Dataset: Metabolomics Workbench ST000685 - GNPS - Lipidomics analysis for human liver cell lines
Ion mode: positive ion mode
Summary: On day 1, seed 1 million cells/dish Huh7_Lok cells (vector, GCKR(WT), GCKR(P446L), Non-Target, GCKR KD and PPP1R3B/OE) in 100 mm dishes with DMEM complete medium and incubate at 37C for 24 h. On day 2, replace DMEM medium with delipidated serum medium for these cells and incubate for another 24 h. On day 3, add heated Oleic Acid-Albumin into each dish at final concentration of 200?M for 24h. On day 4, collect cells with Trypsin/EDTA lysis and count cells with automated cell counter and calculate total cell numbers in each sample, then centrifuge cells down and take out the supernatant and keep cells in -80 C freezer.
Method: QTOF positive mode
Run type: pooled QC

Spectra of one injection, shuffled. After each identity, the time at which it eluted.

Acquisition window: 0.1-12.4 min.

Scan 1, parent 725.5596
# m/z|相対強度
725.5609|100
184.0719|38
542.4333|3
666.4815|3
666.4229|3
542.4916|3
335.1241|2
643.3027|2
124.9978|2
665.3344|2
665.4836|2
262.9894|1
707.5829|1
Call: [M+H]+ of SM 36:4;O2, C41H77N2O6P. Observed at 5.0 min.
Fragment ions: 725.5609: C41H78N2O6P+ (precursor); 666.4815: C38H69NO6P+ (loss of C3H9N); 542.4916: C36H64NO2+; 542.4333: C31H61NO4P+; 184.0719: C5H15NO4P+; 124.9978: C4HN2O3+

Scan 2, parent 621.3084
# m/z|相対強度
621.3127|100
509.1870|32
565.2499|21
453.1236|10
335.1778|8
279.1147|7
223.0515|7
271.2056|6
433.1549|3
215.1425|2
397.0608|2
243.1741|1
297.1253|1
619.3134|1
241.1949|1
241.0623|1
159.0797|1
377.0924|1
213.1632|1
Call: C33H51O7P2+; most likely C33H50O7P2 as [M+H]+. No structure assigned. Observed at 4.8 min.
Fragment ions: 621.3127: C33H51O7P2+ (precursor); 565.2499: C29H43O7P2+ (loss of C4H8); 509.1870: C25H35O7P2+; 453.1236: C21H27O7P2+; 433.1549: C19H31O7P2+; 397.0608: C17H19O7P2+; 271.2056: C19H27O+; 223.0515: C11H12O3P+; 215.1425: C15H19O+
Possible structures for C33H50O7P2 [M+H]+ (probability): CC(C)(C)c1ccc(OP2OCC3(CO2)COP(=O)(Oc2ccc(C(C)(C)C)cc2C(C)(C)C)OC3)c(C(C)(C)C)c1: 30%; CC(C)(C)c1ccc(OP2(=O)OCC3(CO2)COP(=O)(c2ccc(C(C)(C)C)cc2C(C)(C)C)OC3)c(C(C)(C)C)c1 (in silico): 4%; other: 66%

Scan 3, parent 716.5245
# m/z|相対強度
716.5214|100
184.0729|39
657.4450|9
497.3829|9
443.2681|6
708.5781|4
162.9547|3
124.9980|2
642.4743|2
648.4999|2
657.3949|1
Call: Tentative composition C39H75NO8P+. Observed at 5.4 min.
Fragment ions: 716.5214: C39H75NO8P+ (precursor); 657.4450: C36H66O8P+ (loss of C3H9N); 184.0729: C5H15NO4P+

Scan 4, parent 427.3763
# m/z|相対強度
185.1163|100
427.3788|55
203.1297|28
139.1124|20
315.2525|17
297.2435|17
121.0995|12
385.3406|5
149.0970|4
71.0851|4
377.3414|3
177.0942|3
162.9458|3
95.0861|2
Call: C26H51O4+; most likely C26H50O4 as [M+H]+. No structure assigned. Class: Fatty Acyls. Observed at 5.5 min.
Fragment ions: 427.3788: C26H51O4+ (precursor); 315.2525: C18H35O4+; 297.2435: C18H33O3+; 185.1163: C10H17O3+; 139.1124: C9H15O+
Possible structures for C26H50O4 [M+H]+ (probability): Dioctyl sebacate, CCCCCCCCOC(=O)CCCCCCCCC(=O)OCCCCCCCC: 30%; bis (2ethylhexyl) sebacate, CCCCC(CC)COC(=O)CCCCCCCCC(=O)OCC(CC)CCCC: 14%; bis(6-methylheptyl) decanedioate, CC(C)CCCCCOC(=O)CCCCCCCCC(=O)OCCCCCC(C)C: 4%; other: 52%

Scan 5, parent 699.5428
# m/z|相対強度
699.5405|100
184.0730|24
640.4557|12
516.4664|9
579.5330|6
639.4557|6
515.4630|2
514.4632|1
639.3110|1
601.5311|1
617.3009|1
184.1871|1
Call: Level 3: SM 34:3;O2 | C39H75N2O6P | [M+H]+. Observed at 5.1 min.
Fragment ions: 699.5405: C39H76N2O6P+ (precursor); 514.4632: C34H60NO2+; 184.0730: C5H15NO4P+

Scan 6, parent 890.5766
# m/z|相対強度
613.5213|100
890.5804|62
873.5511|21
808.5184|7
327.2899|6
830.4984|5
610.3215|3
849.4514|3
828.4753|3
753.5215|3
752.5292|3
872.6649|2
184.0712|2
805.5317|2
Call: Precursor ion composition C46H85NO13P+; no structure assigned. Observed at 5.6 min.
Fragment ions: 890.5804: C46H85NO13P+ (precursor); 873.5511: C46H82O13P+ (loss of NH3); 327.2899: C20H39O3+

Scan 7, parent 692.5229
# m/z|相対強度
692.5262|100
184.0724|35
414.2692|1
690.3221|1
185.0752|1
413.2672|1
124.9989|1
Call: Level 3: PC 29:0 | C37H74NO8P | [M+H]+. Observed at 5.7 min.
Fragment ions: 692.5262: C37H75NO8P+ (precursor); 184.0724: C5H15NO4P+

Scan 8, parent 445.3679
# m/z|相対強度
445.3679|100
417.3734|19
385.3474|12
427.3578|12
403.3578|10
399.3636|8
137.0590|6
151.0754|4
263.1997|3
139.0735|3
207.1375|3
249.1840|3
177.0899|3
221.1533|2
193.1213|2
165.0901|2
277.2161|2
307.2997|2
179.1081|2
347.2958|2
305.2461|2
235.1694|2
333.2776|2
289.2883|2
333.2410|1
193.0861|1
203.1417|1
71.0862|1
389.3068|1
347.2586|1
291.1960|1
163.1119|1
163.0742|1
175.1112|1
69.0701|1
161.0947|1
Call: Ion formula C29H49O3+; adduct and structure open. Class: Prenol lipids. Observed at 5.0 min.
Fragment ions: 445.3679: C29H49O3+ (precursor); 427.3578: C29H47O2+ (loss of H2O); 417.3734: C28H49O2+ (loss of CO); 403.3578: C27H47O2+ (loss of C2H2O); 399.3636: C28H47O+ (loss of CH2O2); 385.3474: C27H45O+ (loss of C2H4O2); 347.2958: C23H39O2+ (loss of C6H10O); 347.2586: C22H35O3+ (loss of C7H14); 333.2776: C22H37O2+; 333.2410: C21H33O3+; 307.2997: C21H39O+; 305.2461: C20H33O2+; 291.1960: C18H27O3+; 289.2883: C21H37+; 277.2161: C18H29O2+; 263.1997: C17H27O2+; 249.1840: C16H25O2+; 235.1694: C15H23O2+; 221.1533: C14H21O2+; 207.1375: C13H19O2+; 203.1417: C14H19O+; 193.1213: C12H17O2+; 193.0861: C11H13O3+; 177.0899: C11H13O2+; 175.1112: C12H15O+; 165.0901: C10H13O2+; 163.1119: C11H15O+; 163.0742: C10H11O2+; 161.0947: C11H13O+; 151.0754: C9H11O2+; 137.0590: C8H9O2+; 71.0862: C5H11+; 69.0701: C5H9+

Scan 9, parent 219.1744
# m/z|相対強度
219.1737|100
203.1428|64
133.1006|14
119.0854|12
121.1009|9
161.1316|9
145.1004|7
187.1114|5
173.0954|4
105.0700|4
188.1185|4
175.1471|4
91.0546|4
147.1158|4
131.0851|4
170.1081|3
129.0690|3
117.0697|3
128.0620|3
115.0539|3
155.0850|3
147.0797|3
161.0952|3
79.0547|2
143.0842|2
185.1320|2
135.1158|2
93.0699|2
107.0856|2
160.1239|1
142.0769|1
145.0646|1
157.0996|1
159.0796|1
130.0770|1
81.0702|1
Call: Ion formula C15H23O+; adduct and structure open. Class: Benzene and substituted derivatives. Observed at 5.6 min.
Fragment ions: 219.1737: C15H23O+ (precursor); 203.1428: C14H19O+ (loss of CH4); 175.1471: C13H19+ (loss of C2H4O); 161.1316: C12H17+ (loss of C3H6O); 161.0952: C11H13O+ (loss of C4H10); 147.1158: C11H15+ (loss of C4H8O); 147.0797: C10H11O+ (loss of C5H12); 145.1004: C11H13+ (loss of C4H10O); 133.1006: C10H13+ (loss of C5H10O); 131.0851: C10H11+ (loss of C5H12O); 121.1009: C9H13+ (loss of C6H10O); 119.0854: C9H11+; 117.0697: C9H9+; 115.0539: C9H7+; 105.0700: C8H9+; 91.0546: C7H7+

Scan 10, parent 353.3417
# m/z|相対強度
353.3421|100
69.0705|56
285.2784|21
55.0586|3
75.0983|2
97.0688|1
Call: C23H45O2+; most likely C23H44O2 as [M+H]+. No structure assigned. Class: Fatty Acyls. Observed at 5.2 min.
Fragment ions: 353.3421: C23H45O2+ (precursor); 285.2784: C18H37O2+ (loss of C5H8); 69.0705: C5H9+
Possible structures for C23H44O2 [M+H]+ (probability): 3-methylbut-3-enyl octadecanoate, C=C(C)CCOC(=O)CCCCCCCCCCCCCCCCC: 21%; other: 79%

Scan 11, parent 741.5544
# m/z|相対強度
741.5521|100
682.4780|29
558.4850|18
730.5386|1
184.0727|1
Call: C39H79N2NaO7P+; most likely C39H79N2O7P as [M+Na]+. No structure assigned. Class: Sphingolipids. Observed at 5.7 min.
Fragment ions: 741.5521: C39H79N2NaO7P+ (precursor); 682.4780: C36H70NNaO7P+ (loss of C3H9N)

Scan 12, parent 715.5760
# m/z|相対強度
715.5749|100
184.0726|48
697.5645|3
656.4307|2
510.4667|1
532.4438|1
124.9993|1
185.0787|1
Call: Fragments are those of a sphingomyelin. Mass fits SM 35:2;O2, C40H79N2O6P, as [M+H]+. Observed at 5.6 min.
Fragment ions: 715.5749: C40H80N2O6P+ (precursor); 697.5645: C40H78N2O5P+ (loss of H2O); 184.0726: C5H15NO4P+

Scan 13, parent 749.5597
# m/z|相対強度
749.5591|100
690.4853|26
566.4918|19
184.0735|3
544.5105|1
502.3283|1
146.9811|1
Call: C41H79N2NaO6P+; most likely C41H79N2O6P as [M+Na]+. No structure assigned. Class: Sphingolipids. Observed at 5.6 min.
Fragment ions: 749.5591: C41H79N2NaO6P+ (precursor); 690.4853: C38H70NNaO6P+ (loss of C3H9N)

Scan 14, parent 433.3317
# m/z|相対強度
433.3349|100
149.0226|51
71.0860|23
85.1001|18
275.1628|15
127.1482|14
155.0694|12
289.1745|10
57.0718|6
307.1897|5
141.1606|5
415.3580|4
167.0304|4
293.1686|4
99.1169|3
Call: C27H44O4, [M+H]+: CC(CC(=O)OCC=CCO)C1CCC2C3CCC4CC(O)CCC4(C)C3CCC12C or an isomer (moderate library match). Could also be C=CC(C)(C)OC(=O)C(C)C1CCC2C3C(O)CC4CC(O)CCC4(C)C3CCC12C. Observed at 5.0 min.
Fragment ions: 433.3349: C27H45O4+ (precursor); 149.0226: C8H5O3+; 127.1482: C9H19+; 99.1169: C7H15+; 85.1001: C6H13+; 71.0860: C5H11+

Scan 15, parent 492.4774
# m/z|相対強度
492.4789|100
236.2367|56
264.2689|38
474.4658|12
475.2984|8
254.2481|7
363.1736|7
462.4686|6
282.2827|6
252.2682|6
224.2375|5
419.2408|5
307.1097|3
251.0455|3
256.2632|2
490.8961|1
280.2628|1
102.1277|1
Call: Ion formula C32H62NO2+; adduct and structure open. Class: Sphingolipids. Observed at 5.2 min.
Fragment ions: 492.4789: C32H62NO2+ (precursor); 474.4658: C32H60NO+ (loss of H2O); 462.4686: C31H60NO+ (loss of CH2O); 264.2689: C18H34N+; 254.2481: C16H32NO+; 252.2682: C17H34N+; 236.2367: C16H30N+; 224.2375: C15H30N+
